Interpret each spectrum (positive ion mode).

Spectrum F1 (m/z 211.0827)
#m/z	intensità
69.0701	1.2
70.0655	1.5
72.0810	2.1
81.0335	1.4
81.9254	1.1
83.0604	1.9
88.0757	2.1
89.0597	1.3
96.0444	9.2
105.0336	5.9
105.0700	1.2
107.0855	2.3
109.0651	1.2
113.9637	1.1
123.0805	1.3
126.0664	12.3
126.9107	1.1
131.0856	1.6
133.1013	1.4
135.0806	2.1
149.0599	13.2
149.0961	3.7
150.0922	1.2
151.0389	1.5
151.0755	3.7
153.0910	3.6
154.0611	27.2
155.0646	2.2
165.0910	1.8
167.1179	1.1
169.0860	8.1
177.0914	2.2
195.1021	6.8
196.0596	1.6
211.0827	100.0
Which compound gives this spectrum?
Ion C8H11N4O3+, likely [M+H]+ of C8H10N4O3; structure open. Likely class: Imidazopyrimidines. Estimated probability 0.96. RT 1.3 min.
Structure candidates for C8H10N4O3 [M+H]+, most likely first: 1,3,7-trimethyluric acid, Cn1c(=O)c2c(nc(O)n2C)n(C)c1=O (41%); 1,7,9-trimethyl-3H-purine-2,6,8-trione, Cn1c(=O)[nH]c2c(c1=O)n(C)c(=O)n2C (12%); 1,3,9-trimethyluric acid, Cn1c(=O)c2[nH]c(=O)n(C)c2n(C)c1=O (10%); other (37%)
Fragment ions: 211.0827 C8H11N4O3+ precursor; 154.0611 C6H8N3O2+ loss of C2H3NO; 126.0664 C5H8N3O+ loss of C3H3NO2; 96.0444 C5H6NO+ loss of C3H5N3O2; 89.0597 C4H9O2+ loss of C4H2N4O; 83.0604 C4H7N2+ loss of C4H4N2O3; 81.0335 C5H5O+ loss of C3H6N4O2; 70.0655 C4H8N+ loss of C4H3N3O3; 69.0701 C5H9+ loss of C3H2N4O3

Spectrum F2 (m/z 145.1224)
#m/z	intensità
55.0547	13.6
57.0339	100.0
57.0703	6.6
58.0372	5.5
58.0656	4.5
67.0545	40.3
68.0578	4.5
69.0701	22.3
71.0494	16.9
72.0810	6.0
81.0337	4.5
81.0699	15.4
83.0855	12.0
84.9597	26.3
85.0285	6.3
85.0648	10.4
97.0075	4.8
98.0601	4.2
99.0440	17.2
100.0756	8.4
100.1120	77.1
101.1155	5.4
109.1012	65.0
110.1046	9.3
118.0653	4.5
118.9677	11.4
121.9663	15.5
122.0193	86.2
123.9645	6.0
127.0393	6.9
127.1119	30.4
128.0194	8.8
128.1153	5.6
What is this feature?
Ion C8H17O2+, likely [M+H]+ of C8H16O2; structure open. Estimated probability 0.95. RT 1.2 min.
Fragment ions: 127.1119 C8H15O+ loss of H2O; 109.1012 C8H13+ loss of 2 H2O; 85.0648 C5H9O+ loss of C3H8O; 83.0855 C6H11+ loss of C2H6O2; 81.0699 C6H9+ loss of C2H8O2; 71.0494 C4H7O+ loss of C4H10O; 69.0701 C5H9+ loss of C3H8O2; 67.0545 C5H7+ loss of C3H10O2; 57.0703 C4H9+ loss of C4H8O2; 57.0339 C3H5O+ loss of C5H12O; 55.0547 C4H7+ loss of C4H10O2

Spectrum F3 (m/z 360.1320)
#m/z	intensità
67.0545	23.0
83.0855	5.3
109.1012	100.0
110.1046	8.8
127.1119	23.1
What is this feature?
Ion C12H26NO9S+, likely [M+NH4]+ of C12H22O9S; structure open. Another ion of the same compound would help confirm this. Estimated probability 0.91. RT 1.1 min.
Fragment ions: 127.1119 C8H15O+; 109.1012 C8H13+; 83.0855 C6H11+; 67.0545 C5H7+

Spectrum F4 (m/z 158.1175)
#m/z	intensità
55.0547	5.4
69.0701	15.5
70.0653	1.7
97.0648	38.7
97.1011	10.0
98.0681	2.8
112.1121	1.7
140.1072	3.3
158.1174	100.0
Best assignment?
Composition C8H16NO2+; not identified further. Estimated probability 1.00. RT 2.1 min.
Fragment ions: 158.1174 C8H16NO2+ precursor; 140.1072 C8H14NO+ loss of H2O; 112.1121 C7H14N+ loss of CH2O2; 97.1011 C7H13+ loss of CH3NO2; 97.0648 C6H9O+ loss of C2H7NO; 70.0653 C4H8N+ loss of C4H8O2; 69.0701 C5H9+ loss of C3H7NO2; 55.0547 C4H7+ loss of C4H9NO2

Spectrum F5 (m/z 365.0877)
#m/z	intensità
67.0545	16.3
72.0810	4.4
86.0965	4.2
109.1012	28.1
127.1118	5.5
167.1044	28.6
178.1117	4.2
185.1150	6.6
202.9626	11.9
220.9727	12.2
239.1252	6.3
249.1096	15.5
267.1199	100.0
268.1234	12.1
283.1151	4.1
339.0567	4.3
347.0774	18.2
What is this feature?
Ion C12H22NaO9S+, likely [M+Na]+ of C12H22O9S; structure open. Likely class: Fatty Acyls. Estimated probability 0.97. RT 1.2 min.
Fragment ions: 347.0774 C12H20NaO8S+ loss of H2O; 283.1151 C12H20NaO6+ loss of H2O3S; 267.1199 C12H20NaO5+ loss of H2O4S; 239.1252 C11H20NaO4+ loss of CH2O5S; 220.9727 C4H6NaO7S+ loss of C8H16O2; 202.9626 C4H4NaO6S+ loss of C8H18O3; 185.1150 C8H18NaO3+ loss of C4H4O6S; 167.1044 C8H16NaO2+ loss of C4H6O7S; 127.1118 C8H15O+; 109.1012 C8H13+; 67.0545 C5H7+

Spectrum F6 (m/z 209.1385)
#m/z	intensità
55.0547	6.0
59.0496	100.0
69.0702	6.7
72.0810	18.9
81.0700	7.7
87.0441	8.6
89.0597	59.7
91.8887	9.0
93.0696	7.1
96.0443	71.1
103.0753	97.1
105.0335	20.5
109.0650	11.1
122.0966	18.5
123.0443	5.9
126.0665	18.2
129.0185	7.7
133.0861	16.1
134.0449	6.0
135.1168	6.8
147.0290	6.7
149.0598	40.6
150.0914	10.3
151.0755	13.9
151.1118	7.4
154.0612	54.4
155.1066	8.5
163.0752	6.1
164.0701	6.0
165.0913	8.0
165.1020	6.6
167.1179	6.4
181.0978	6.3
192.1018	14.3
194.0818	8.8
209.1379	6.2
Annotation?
Ion C9H21O5+, likely [M+H]+ of C9H20O5; structure open. Estimated probability 0.95. RT 1.4 min.
Structure candidates for C9H20O5 [M+H]+, most likely first: COCCOCCOCCOCCO (52%); other (48%)
Fragment ions: 209.1379 C9H21O5+ precursor; 155.1066 C9H15O2+ loss of 3 H2O; 133.0861 C6H13O3+ loss of C3H8O2; 109.0650 C7H9O+ loss of C2H12O4; 103.0753 C5H11O2+ loss of C4H10O3; 93.0696 C7H9+ loss of C2H12O5; 89.0597 C4H9O2+ loss of C5H12O3; 87.0441 C4H7O2+ loss of C5H14O3; 81.0700 C6H9+ loss of C3H12O5; 69.0702 C5H9+ loss of C4H12O5; 59.0496 C3H7O+ loss of C6H14O4; 55.0547 C4H7+ loss of C5H14O5

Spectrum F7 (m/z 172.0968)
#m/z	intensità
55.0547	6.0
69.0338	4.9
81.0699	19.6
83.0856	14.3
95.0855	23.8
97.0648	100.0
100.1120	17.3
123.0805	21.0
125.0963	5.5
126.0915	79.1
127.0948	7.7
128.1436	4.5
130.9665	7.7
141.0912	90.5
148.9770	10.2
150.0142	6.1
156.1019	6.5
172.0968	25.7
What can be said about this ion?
Ion C8H14NO3+, likely [M+H]+ of C8H13NO3; structure open. Estimated probability 0.85. RT 2.2 min.
Fragment ions: 172.0968 C8H14NO3+ precursor; 126.0915 C7H12NO+ loss of CH2O2; 100.1120 C6H14N+ loss of C2O3; 97.0648 C6H9O+ loss of C2H5NO2; 95.0855 C7H11+ loss of CH3NO3; 83.0856 C6H11+ loss of C2H3NO3; 81.0699 C6H9+ loss of C2H5NO3; 69.0338 C4H5O+ loss of C4H9NO2; 55.0547 C4H7+ loss of C4H7NO3

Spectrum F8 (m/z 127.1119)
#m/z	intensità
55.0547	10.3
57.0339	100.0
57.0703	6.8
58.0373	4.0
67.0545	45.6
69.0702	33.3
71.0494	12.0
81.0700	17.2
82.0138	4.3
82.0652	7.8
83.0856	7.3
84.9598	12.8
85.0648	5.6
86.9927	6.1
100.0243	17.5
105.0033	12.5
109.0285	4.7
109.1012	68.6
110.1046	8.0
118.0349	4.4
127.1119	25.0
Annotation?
Composition C8H15O+; not identified further. Estimated probability 1.00. Possibly an in-source product of F2. RT 1.2 min.
Fragment ions: 127.1119 C8H15O+ precursor; 109.1012 C8H13+ loss of H2O; 85.0648 C5H9O+ loss of C3H6; 83.0856 C6H11+ loss of C2H4O; 81.0700 C6H9+ loss of C2H6O; 71.0494 C4H7O+ loss of C4H8; 69.0702 C5H9+ loss of C3H6O; 67.0545 C5H7+ loss of C3H8O; 57.0703 C4H9+ loss of C4H6O; 57.0339 C3H5O+ loss of C5H10; 55.0547 C4H7+ loss of C4H8O

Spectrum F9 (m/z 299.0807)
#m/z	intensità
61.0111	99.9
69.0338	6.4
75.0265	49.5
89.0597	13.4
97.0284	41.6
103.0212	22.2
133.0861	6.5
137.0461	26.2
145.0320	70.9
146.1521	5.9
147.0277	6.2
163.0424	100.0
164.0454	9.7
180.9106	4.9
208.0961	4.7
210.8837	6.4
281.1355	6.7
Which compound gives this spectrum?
Neutral formula C11H14N4O4S ([M+H]+); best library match 5'-Methylthioinosine, SMILES CSCC1OC(n2cnc3c(=O)nc[nH]c32)C(O)C1O. Compound class: Nucleosides, nucleotides, and analogues / 5-deoxyribonucleosides. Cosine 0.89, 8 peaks. RT 1.4 min.
Fragment ions: 163.0424 C6H11O3S+ from *C1OC(CSC)C(O)C1O; 145.0320 C6H9O2S+ loss of C5H6N4O2; 137.0461 C5H5N4O+ from *n1cnc2c(=O)nc[nH]c21; 103.0212 C4H7OS+ loss of C7H8N4O3; 97.0284 C5H5O2+; 75.0265 C3H7S+; 69.0338 C4H5O+; 61.0111 C2H5S+

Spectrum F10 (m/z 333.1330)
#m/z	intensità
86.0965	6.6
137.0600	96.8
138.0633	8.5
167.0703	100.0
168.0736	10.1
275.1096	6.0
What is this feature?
Composition C18H21O6+; not identified further. Estimated probability 1.00. RT 2.2 min.
Fragment ions: 167.0703 C9H11O3+ loss of C9H10O3; 137.0600 C8H9O2+ loss of C10H12O4

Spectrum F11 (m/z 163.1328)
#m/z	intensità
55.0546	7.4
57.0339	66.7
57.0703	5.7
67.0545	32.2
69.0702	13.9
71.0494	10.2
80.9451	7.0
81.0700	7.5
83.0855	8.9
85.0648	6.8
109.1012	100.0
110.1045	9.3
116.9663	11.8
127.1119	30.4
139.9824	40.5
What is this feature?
Ion C8H19O3+, likely [M+H]+ of C8H18O3; structure open. Estimated probability 0.98. RT 1.2 min.
Fragment ions: 127.1119 C8H15O+ loss of 2 H2O; 109.1012 C8H13+ loss of 3 H2O; 85.0648 C5H9O+ loss of C3H10O2; 83.0855 C6H11+ loss of C2H8O3; 81.0700 C6H9+ loss of C2H10O3; 71.0494 C4H7O+ loss of C4H12O2; 69.0702 C5H9+ loss of C3H10O3; 67.0545 C5H7+ loss of C3H12O3; 57.0703 C4H9+ loss of C4H10O3; 57.0339 C3H5O+ loss of C5H14O2; 55.0546 C4H7+ loss of C4H12O3

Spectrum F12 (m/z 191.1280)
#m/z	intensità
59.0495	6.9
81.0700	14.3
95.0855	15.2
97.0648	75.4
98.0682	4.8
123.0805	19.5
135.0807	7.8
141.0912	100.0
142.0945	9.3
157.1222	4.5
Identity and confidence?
Ion C9H19O4+, likely [M+H]+ of C9H18O4; structure open. Estimated probability 0.96. RT 2.2 min.
Structure candidates for C9H18O4 [M+H]+, most likely first: 2-(methoxymethyl)-4,6-dimethyloxane-3,5-diol, COCC1OC(C)C(O)C(C)C1O (4%); methyl (6S)-6,8-dihydroxyoctanoate, COC(=O)CCCCC(O)CCO (4%); 2-(methoxymethyl)-5,6-dimethyloxane-3,4-diol, COCC1OC(C)C(C)C(O)C1O (4%); other (88%)
Fragment ions: 141.0912 C8H13O2+ loss of CH6O2; 123.0805 C8H11O+ loss of CH8O3; 97.0648 C6H9O+ loss of C3H10O3; 95.0855 C7H11+ loss of C2H8O4; 81.0700 C6H9+ loss of C3H10O4; 59.0495 C3H7O+ loss of C6H12O3

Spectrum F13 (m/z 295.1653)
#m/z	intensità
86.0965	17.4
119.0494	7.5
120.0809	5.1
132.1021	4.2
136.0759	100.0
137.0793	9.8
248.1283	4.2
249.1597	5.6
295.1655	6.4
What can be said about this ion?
[M+H]+ of C15H22N2O4: H-Tyr-Leu-OH, CC(C)CC(NC(=O)C(N)Cc1ccc(O)cc1)C(=O)O, or an isomer much like it. Likely class: Carboxylic acids and derivatives. Estimated probability 0.92. RT 1.5 min.
Structure candidates for C15H22N2O4 [M+H]+, most likely first: H-Tyr-Leu-OH, CC(C)CC(NC(=O)C(N)Cc1ccc(O)cc1)C(=O)O (20%); H-Tyr-Ile-OH, CCC(C)C(NC(=O)C(N)Cc1ccc(O)cc1)C(=O)O (9%); other (71%)
Fragment ions: 295.1655 C15H23N2O4+ precursor; 249.1597 C14H21N2O2+ loss of CH2O2; 248.1283 C14H18NO3+ loss of CH5NO; 136.0759 C8H10NO+ loss of C7H13NO3; 132.1021 C6H14NO2+ loss of C9H9NO2; 120.0809 C8H10N+ loss of C7H13NO4; 119.0494 C8H7O+ loss of C7H16N2O3; 86.0965 C5H12N+

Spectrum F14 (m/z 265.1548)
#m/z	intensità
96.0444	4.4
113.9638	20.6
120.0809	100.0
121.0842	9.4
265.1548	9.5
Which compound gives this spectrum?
Ion C14H21N2O3+, likely [M+H]+ of C14H20N2O3; structure open. Likely class: Carboxylic acids and derivatives. Estimated probability 0.96. RT 1.5 min.
Structure candidates for C14H20N2O3 [M+H]+, most likely first: Phenylalanylvaline, CC(C)C(NC(=O)C(N)Cc1ccccc1)C(=O)O (9%); CC(C)C(NC(=O)CNCc1ccccc1)C(=O)O (5%); other (86%)
Fragment ions: 265.1548 C14H21N2O3+ precursor; 120.0809 C8H10N+ loss of C6H11NO3; 96.0444 C5H6NO+ loss of C9H15NO2

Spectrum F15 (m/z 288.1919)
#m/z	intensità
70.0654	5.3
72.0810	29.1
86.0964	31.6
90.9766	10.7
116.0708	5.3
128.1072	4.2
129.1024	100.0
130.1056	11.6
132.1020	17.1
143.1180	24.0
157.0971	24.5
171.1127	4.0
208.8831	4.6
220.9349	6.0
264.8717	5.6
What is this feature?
Ion C13H26N3O4+, likely [M+H]+ of C13H25N3O4; structure open. Likely class: Carboxylic acids and derivatives. Estimated probability 0.95. RT 2.0 min.
Structure candidates for C13H25N3O4 [M+H]+, most likely first: Gly-Val-Leu, CC(C)CC(NC(=O)C(NC(=O)CN)C(C)C)C(=O)O (32%); Gly-Val-Ile, CCC(C)C(NC(=O)C(NC(=O)CN)C(C)C)C(=O)O (7%); other (61%)
Fragment ions: 171.1127 C8H15N2O2+ loss of C5H11NO2; 157.0971 C7H13N2O2+ loss of C6H13NO2; 143.1180 C7H15N2O+ loss of C6H11NO3; 132.1020 C6H14NO2+ loss of C7H12N2O2; 129.1024 C6H13N2O+ loss of C7H13NO3; 128.1072 C7H14NO+ loss of C6H12N2O3; 116.0708 C5H10NO2+ loss of C8H16N2O2; 86.0964 C5H12N+; 72.0810 C4H10N+; 70.0654 C4H8N+

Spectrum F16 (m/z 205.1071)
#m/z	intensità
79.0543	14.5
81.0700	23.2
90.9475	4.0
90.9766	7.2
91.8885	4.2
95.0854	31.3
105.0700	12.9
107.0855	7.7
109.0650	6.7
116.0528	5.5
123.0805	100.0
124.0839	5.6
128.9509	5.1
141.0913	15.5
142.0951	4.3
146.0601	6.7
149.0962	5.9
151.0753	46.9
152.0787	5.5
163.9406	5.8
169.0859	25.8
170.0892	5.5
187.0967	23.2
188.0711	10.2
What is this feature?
Ion C9H17O5+, likely [M+H]+ of C9H16O5; structure open. Estimated probability 0.95. RT 1.8 min.
Fragment ions: 187.0967 C9H15O4+ loss of H2O; 169.0859 C9H13O3+ loss of 2 H2O; 151.0753 C9H11O2+ loss of 3 H2O; 141.0913 C8H13O2+ loss of CH2O2 + H2O; 123.0805 C8H11O+ loss of CH6O4; 109.0650 C7H9O+ loss of C2H8O4; 107.0855 C8H11+ loss of CH6O5; 105.0700 C8H9+ loss of CH8O5; 95.0854 C7H11+ loss of C2H6O5; 81.0700 C6H9+ loss of C3H8O5; 79.0543 C6H7+ loss of C3H10O5

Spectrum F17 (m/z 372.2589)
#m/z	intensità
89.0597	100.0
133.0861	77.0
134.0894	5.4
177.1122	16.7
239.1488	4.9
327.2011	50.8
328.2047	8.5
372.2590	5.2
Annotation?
Ion C16H38NO8+, likely [M+NH4]+ of C16H34O8; structure open. Likely class: Organooxygen compounds. Estimated probability 0.95. RT 2.2 min.
Structure candidates for C16H34O8 [M+NH4]+, most likely first: CCOCCOCCOCCOCCOCCOCCOCCO (20%); other (80%)
Fragment ions: 372.2590 C16H38NO8+ precursor; 327.2011 C14H31O8+ loss of C2H7N; 239.1488 C10H23O6+ loss of C6H15NO2; 177.1122 C8H17O4+ loss of C8H21NO4; 133.0861 C6H13O3+; 89.0597 C4H9O2+

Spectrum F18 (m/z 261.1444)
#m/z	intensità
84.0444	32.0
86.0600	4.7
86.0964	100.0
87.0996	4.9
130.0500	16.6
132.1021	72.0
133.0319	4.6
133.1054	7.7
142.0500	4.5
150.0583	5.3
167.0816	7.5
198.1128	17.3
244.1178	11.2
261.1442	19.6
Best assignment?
C11H20N2O5, seen as [M+H]+. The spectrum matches gamma-Glutamylleucine, CC(C)CC(NC(=O)CCC(N)C(=O)O)C(=O)O (MSI level 2). Isomers are not excluded. Belongs to Organic acids and derivatives > Carboxylic acids and derivatives. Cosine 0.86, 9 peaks. RT 1.1 min.
Fragment ions: 261.1442 C11H21N2O5+ precursor; 244.1178 C11H18NO5+ loss of NH3; 198.1128 C10H16NO3+ loss of CH5NO2; 142.0500 C6H8NO3+ loss of C5H13NO2; 132.1021 C6H14NO2+ loss of C5H7NO3; 130.0500 C5H8NO3+ loss of C6H13NO2; 86.0964 C5H12N+ loss of C6H9NO5; 86.0600 C4H8NO+ loss of C7H13NO4; 84.0444 C4H6NO+ loss of C7H15NO4

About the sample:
Organism or sample type: Homo sapiens
Instrument: Q Exactive
Method: positive mode, Q Exactive
Clinical group: schizophrenia
Material: stool
Study: Schizophrenia and aging study
